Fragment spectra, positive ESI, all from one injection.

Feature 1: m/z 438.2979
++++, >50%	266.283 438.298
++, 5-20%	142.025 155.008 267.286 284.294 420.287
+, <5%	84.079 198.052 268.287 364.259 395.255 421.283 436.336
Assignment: C21H44NO6P, [M+H]+: LPE O-16:1 or an isomer (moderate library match). Double-bond position and branching are not determined. Retention time: 515 s.
Peak assignments: 142.025: C2H9NO4P+; 198.052: C5H13NO5P+; 266.283: C18H36N+; 284.294: C18H38NO+; 364.259: C18H39NO4P+ (C3H6O2 lost); 420.287: C21H43NO5P+ (H2O lost); 438.298: C21H45NO6P+ (precursor)

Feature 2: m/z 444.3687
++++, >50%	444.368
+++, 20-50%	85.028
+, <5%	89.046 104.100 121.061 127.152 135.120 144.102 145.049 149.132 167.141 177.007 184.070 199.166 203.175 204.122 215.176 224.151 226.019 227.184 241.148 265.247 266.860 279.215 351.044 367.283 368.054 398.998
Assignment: Level 3: CAR 18:0;O | C25H49NO5 | [M+H]+. Retention time: 519 s.
Peak assignments: 85.028: C4H5O2+; 144.102: C7H14NO2+; 145.049: C6H9O4+; 149.132: C11H17+; 204.122: C9H18NO4+; 279.215: C14H31O5+; 367.283: C22H39O4+ (C3H11NO lost); 444.368: C25H50NO5+ (precursor)

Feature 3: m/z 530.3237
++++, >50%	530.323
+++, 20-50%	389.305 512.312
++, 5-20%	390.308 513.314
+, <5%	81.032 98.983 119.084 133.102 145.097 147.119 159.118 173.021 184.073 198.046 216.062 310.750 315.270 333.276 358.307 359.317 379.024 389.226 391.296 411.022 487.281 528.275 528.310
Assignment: [M+H]+ of LPE 22:4, C27H48NO7P (rule-based lipid annotation). The chain is known only by its carbons and double bonds. Retention time: 522 s.
Peak assignments: 216.062: C5H15NO6P+; 358.307: C24H40NO+; 389.305: C25H41O3+; 391.296: C21H44O4P+; 487.281: C25H44O7P+ (C2H5N lost); 512.312: C27H47NO6P+ (H2O lost); 530.323: C27H49NO7P+ (precursor)

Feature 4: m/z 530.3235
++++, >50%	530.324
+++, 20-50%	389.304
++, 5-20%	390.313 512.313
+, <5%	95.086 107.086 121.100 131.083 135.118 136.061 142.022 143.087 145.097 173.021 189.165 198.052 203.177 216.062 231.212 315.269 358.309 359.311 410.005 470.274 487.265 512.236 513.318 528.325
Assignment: [M+H]+ of LPE 22:4, C27H48NO7P (rule-based lipid annotation). The chain is known only by its carbons and double bonds. Retention time: 523 s.
Peak assignments: 173.021: C3H10O6P+; 198.052: C5H13NO5P+; 216.062: C5H15NO6P+; 358.309: C24H40NO+; 389.304: C25H41O3+; 390.313: C21H45NO3P+; 512.313: C27H47NO6P+ (H2O lost); 530.324: C27H49NO7P+ (precursor)

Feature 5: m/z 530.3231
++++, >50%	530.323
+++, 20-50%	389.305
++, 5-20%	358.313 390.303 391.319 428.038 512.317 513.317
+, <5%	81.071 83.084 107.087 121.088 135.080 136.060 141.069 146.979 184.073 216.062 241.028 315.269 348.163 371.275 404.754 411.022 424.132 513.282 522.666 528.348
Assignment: Composition C27H49NO7P+; not identified further. Likely class: Glycerophospholipids. (p = 0.93). Retention time: 525 s.
Peak assignments: 83.084: C6H11+; 135.080: C9H11O+; 136.060: C4H10NO4+; 141.069: C11H9+; 184.073: C5H15NO4P+; 216.062: C5H15NO6P+; 389.305: C25H41O3+; 391.319: C25H43O3+; 513.317: C27H48NO6P+•; 530.323: C27H49NO7P+ (precursor)

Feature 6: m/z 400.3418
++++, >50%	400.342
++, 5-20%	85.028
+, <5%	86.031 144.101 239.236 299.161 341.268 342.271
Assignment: acylcarnitine; CAR 16:0; C23H45NO4; [M+H]+. Retention time: 527 s.
Peak assignments: 85.028: C4H5O2+; 144.101: C7H14NO2+; 239.236: C16H31O+; 341.268: C20H37O4+ (C3H9N lost); 400.342: C23H46NO4+ (precursor)

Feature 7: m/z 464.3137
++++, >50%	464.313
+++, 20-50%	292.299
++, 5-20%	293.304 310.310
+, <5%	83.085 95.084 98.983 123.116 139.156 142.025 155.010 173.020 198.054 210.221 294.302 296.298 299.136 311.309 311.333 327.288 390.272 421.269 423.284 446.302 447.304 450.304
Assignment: Tentative: LPE O-18:2 (C23H46NO6P, [M+H]+). Double-bond position and branching are not determined. Retention time: 527 s.
Peak assignments: 155.010: C3H8O5P+; 173.020: C3H10O6P+; 292.299: C20H38N+; 310.310: C20H40NO+; 446.302: C23H45NO5P+ (H2O lost); 464.313: C23H47NO6P+ (precursor)

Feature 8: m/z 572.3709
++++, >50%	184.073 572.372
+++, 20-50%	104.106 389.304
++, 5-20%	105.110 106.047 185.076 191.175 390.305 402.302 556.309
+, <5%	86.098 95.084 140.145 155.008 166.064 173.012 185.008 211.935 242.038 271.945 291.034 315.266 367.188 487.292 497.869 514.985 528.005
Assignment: [M+H]+ of LPC 22:4, C30H54NO7P (rule-based lipid annotation). The chain is known only by its carbons and double bonds. Retention time: 527 s.
Peak assignments: 95.084: C7H11+; 104.106: C5H14NO+; 184.073: C5H15NO4P+; 315.266: C22H35O+; 389.304: C25H41O3+; 572.372: C30H55NO7P+ (precursor)

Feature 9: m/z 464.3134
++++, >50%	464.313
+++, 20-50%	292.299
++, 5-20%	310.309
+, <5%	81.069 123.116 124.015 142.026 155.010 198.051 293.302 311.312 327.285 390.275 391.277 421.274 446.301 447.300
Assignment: Lipid LPE O-18:2 (C23H46NO6P, [M+H]+), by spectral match. The chain is known only by its carbons and double bonds. Compound class: ether lysophosphatidylethanolamine. Retention time: 528 s.
Peak assignments: 155.010: C3H8O5P+; 198.051: C5H13NO5P+; 292.299: C20H38N+; 310.309: C20H40NO+; 390.275: C20H41NO4P+ (C3H6O2 lost); 446.301: C23H45NO5P+ (H2O lost); 464.313: C23H47NO6P+ (precursor)

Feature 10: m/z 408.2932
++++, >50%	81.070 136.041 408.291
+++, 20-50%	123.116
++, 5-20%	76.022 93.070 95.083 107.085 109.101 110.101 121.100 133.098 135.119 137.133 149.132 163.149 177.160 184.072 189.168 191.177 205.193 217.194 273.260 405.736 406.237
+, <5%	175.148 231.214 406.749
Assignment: Ion C24H42NO2S+, likely [M+H]+ of C24H41NO2S; structure open. Likely class: Prenol lipids. (p = 0.94). Retention time: 534 s.
Possible structures for C24H41NO2S [M+H]+ (probability): COC(=O)C(N)CSCC=C(C)CCC=C(C)CCC=C(C)CCC=C(C)C (0.33); COC(=O)C(CS)NCC=C(C)CCC=C(C)CCC=C(C)CCC=C(C)C (0.05); COC(=O)C(N)CSC(C=C(C)CCC=C(C)C)CC=C(C)CCC=C(C)C (0.03); other (0.59)
Peak assignments: 76.022: C2H6NS+; 81.070: C6H9+; 93.070: C7H9+; 107.085: C8H11+; 109.101: C8H13+; 121.100: C9H13+; 123.116: C9H15+; 136.041: C4H10NO2S+; 149.132: C11H17+; 175.148: C13H19+; 205.193: C15H25+; 217.194: C16H25+; 231.214: C14H31S+; 273.260: C17H37S+; 408.291: C24H42NO2S+ (precursor)

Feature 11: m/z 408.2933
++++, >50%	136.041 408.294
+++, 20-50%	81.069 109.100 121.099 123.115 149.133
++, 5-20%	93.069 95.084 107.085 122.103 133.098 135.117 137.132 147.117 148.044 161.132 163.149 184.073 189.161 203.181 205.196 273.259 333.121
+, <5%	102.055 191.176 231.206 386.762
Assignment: Ion C24H42NO2S+, likely [M+H]+ of C24H41NO2S; structure open. Likely class: Prenol lipids. (p = 0.93). Retention time: 536 s.
Possible structures for C24H41NO2S [M+H]+ (probability): COC(=O)C(N)CSCC=C(C)CCC=C(C)CCC=C(C)CCC=C(C)C (0.33); COC(=O)C(CS)NCC=C(C)CCC=C(C)CCC=C(C)CCC=C(C)C (0.05); COC(=O)C(N)CSC(C=C(C)CCC=C(C)C)CC=C(C)CCC=C(C)C (0.03); other (0.59)
Peak assignments: 81.069: C6H9+; 93.069: C7H9+; 95.084: C7H11+; 102.055: C4H8NO2+; 107.085: C8H11+; 109.100: C8H13+; 135.117: C10H15+; 136.041: C4H10NO2S+; 137.132: C10H17+; 147.117: C11H15+; 161.132: C12H17+; 203.181: C12H27S+; 273.259: C17H37S+; 408.294: C24H42NO2S+ (precursor)

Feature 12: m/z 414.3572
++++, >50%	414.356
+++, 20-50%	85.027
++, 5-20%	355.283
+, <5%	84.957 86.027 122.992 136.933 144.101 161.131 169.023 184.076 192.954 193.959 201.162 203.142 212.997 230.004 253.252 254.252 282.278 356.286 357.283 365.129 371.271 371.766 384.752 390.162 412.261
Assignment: Level 3: CAR 17:0 | C24H47NO4 | [M+H]+. The spectrum gives chain length, not branching or attachment site. Retention time: 549 s.
Peak assignments: 85.027: C4H5O2+; 144.101: C7H14NO2+; 203.142: C14H19O+; 253.252: C17H33O+; 282.278: C18H36NO+; 355.283: C21H39O4+ (C3H9N lost); 414.356: C24H48NO4+ (precursor)

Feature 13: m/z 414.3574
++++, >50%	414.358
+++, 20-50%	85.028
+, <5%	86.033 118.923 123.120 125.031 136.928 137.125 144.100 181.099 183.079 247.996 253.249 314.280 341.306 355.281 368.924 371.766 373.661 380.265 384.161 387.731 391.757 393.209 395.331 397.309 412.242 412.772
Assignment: Fragments are those of a acylcarnitine. Mass fits CAR 17:0, C24H47NO4, as [M+H]+. The spectrum gives chain length, not branching or attachment site. Retention time: 550 s.
Peak assignments: 85.028: C4H5O2+; 355.281: C21H39O4+ (C3H9N lost); 414.358: C24H48NO4+ (precursor)

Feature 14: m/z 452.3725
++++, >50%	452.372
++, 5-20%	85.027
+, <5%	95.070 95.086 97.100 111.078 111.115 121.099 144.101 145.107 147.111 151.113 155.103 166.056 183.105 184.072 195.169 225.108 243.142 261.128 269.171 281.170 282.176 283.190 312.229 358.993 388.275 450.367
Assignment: Composition C27H50NO4+; not identified further. Likely class: Fatty Acyls. (p = 0.99). Retention time: 552 s.
Peak assignments: 85.027: C4H5O2+; 95.086: C7H11+; 97.100: C7H13+; 144.101: C7H14NO2+; 184.072: C9H12O4+•; 283.190: C16H27O4+

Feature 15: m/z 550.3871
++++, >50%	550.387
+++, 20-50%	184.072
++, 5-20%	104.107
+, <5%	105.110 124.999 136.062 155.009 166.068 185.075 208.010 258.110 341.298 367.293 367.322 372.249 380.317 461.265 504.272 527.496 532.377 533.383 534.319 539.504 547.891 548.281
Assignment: [M+H]+ of LPC 20:1, C28H56NO7P (rule-based lipid annotation). Retention time: 564 s.
Peak assignments: 104.107: C5H14NO+; 124.999: C2H6O4P+; 184.072: C5H15NO4P+; 550.387: C28H57NO7P+ (precursor)

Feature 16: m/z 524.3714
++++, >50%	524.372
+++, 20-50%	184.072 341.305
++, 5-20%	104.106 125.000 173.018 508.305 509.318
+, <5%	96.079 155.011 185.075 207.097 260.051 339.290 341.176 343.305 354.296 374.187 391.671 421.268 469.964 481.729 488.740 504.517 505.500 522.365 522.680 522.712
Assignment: Fragments are those of a lysophosphatidylcholine. Mass fits LPC 18:0, C26H54NO7P, as [M+H]+. Retention time: 568 s.
Peak assignments: 104.106: C5H14NO+; 184.072: C5H15NO4P+; 341.305: C21H41O3+; 421.268: C21H42O6P+; 524.372: C26H55NO7P+ (precursor)

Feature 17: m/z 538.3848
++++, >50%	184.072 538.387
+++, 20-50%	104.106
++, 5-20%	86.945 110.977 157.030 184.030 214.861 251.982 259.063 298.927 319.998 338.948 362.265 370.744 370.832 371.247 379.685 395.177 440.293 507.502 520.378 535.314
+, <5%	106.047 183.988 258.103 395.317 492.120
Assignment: LPC 19:0, C27H56NO7P, [M+H]+; lysophosphatidylcholine by its class-specific fragments. The spectrum gives chain length, not branching or attachment site. Retention time: 578 s.
Peak assignments: 104.106: C5H14NO+; 184.072: C5H15NO4P+; 538.387: C27H57NO7P+ (precursor)

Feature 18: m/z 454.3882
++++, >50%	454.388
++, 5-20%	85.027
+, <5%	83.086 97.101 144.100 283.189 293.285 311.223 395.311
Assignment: Level 3: CAR 20:1 | C27H51NO4 | [M+H]+. The chain is known only by its carbons and double bonds. Retention time: 581 s.
Peak assignments: 83.086: C6H11+; 85.027: C4H5O2+; 97.101: C7H13+; 144.100: C7H14NO2+; 283.189: C16H27O4+; 454.388: C27H52NO4+ (precursor)

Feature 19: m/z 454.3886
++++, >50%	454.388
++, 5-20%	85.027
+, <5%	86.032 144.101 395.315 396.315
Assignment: acylcarnitine; CAR 20:1; C27H51NO4; [M+H]+. Retention time: 582 s.
Peak assignments: 85.027: C4H5O2+; 144.101: C7H14NO2+; 395.315: C24H43O4+ (C3H9N lost); 454.388: C27H52NO4+ (precursor)

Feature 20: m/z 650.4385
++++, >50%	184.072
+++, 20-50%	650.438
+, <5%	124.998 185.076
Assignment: Composition C33H65NO9P+; not identified further. Likely class: Glycerophospholipids. (p = 1.00). Retention time: 582 s.
Peak assignments: 184.072: C5H15NO4P+; 650.438: C33H65NO9P+ (precursor)

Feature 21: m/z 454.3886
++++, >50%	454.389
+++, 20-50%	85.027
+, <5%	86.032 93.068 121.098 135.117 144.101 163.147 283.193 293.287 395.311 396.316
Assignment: Level 3: CAR 20:1 | C27H51NO4 | [M+H]+. The chain is known only by its carbons and double bonds. Retention time: 583 s.
Peak assignments: 85.027: C4H5O2+; 144.101: C7H14NO2+; 163.147: C12H19+; 454.389: C27H52NO4+ (precursor)

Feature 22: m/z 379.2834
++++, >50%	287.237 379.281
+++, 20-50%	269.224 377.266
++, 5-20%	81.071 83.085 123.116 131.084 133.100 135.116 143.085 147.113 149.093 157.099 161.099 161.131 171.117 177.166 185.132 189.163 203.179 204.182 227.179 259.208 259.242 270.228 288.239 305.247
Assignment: Composition C23H39O4+; not identified further. (p = 1.00). Retention time: 589 s.
Peak assignments: 83.085: C6H11+; 123.116: C9H15+; 133.100: C10H13+; 135.116: C10H15+; 143.085: C11H11+; 161.131: C12H17+; 185.132: C14H17+; 189.163: C14H21+; 203.179: C15H23+; 259.242: C19H31+; 269.224: C20H29+; 287.237: C20H31O+ (C3H8O3 lost); 305.247: C20H33O2+ (C3H6O2 lost); 379.281: C23H39O4+ (precursor)

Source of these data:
Sample origin: Mus musculus
Mass spectrometer: Bruker impact HD (Q-TOF)
Preparation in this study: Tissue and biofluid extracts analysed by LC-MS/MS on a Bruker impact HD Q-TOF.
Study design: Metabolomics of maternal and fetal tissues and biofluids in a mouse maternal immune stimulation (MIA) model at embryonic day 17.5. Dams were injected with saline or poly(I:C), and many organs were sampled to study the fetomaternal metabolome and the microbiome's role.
Run details: time: embryonic day 17.5
Dataset: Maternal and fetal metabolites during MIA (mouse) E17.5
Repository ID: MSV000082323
